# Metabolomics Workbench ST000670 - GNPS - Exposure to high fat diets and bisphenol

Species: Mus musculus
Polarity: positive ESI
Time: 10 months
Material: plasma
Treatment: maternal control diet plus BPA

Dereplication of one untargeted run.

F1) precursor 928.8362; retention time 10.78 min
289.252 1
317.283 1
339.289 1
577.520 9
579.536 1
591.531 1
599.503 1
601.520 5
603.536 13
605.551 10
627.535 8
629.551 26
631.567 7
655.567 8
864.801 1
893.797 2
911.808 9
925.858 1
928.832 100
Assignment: [M+NH4]+ of TG 56:4, C59H106O6 (rule-based lipid annotation). Only the total of carbons and double bonds is known.

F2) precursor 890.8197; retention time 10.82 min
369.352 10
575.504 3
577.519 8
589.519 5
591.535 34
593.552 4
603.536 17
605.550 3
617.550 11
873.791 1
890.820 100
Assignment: [M+NH4]+ of TG 53:2, C56H104O6 (rule-based lipid annotation). Sum composition; the individual chains are not resolved.

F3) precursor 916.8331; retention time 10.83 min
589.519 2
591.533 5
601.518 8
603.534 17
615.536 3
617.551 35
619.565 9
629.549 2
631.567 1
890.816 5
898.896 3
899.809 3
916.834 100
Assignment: [M+NH4]+ of TG 55:3, C58H106O6 (rule-based lipid annotation).

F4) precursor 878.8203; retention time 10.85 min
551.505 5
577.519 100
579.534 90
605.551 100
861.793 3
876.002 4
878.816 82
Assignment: Level 3: TG 52:1 | C55H104O6 | [M+NH4]+. Sum composition; the individual chains are not resolved.

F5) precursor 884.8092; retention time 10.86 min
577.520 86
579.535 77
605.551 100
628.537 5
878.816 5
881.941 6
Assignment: No annotation.

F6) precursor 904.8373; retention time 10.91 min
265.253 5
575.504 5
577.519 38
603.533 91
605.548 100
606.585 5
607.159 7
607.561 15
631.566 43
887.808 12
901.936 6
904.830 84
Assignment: Level 3: TG 54:2 | C57H106O6 | [M+NH4]+. Only the total of carbons and double bonds is known.

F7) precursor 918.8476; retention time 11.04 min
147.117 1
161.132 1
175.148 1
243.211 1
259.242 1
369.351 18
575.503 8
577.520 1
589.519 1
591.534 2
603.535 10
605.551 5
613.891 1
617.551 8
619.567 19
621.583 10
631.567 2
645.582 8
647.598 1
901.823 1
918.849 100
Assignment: triacylglycerol; TG 55:2; C58H108O6; [M+NH4]+. Sum composition; the individual chains are not resolved.

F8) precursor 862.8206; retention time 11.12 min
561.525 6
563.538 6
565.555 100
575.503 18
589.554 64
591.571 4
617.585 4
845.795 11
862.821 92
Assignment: Best ion formula, uncertain: C55H108NO5+.

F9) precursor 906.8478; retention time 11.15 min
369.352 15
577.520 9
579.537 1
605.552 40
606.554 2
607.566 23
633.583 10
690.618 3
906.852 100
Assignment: Level 3: TG 54:1 | C57H108O6 | [M+NH4]+. Sum composition; the individual chains are not resolved.

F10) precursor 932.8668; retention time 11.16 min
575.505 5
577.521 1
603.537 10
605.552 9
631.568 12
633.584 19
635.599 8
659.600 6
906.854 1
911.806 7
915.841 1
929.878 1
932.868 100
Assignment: Lipid: TG 56:2 (C59H110O6, [M+NH4]+).

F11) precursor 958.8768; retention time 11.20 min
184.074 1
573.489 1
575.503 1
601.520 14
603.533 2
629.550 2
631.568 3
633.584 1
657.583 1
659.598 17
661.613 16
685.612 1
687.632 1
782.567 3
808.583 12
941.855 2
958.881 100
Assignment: [M+NH4]+ of TG 58:3, C61H112O6 (rule-based lipid annotation). Only the total of carbons and double bonds is known.

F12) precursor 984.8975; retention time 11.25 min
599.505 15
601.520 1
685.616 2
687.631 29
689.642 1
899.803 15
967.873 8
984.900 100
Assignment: [M+NH4]+ of TG 60:4, C63H114O6 (rule-based lipid annotation). Sum composition; the individual chains are not resolved.
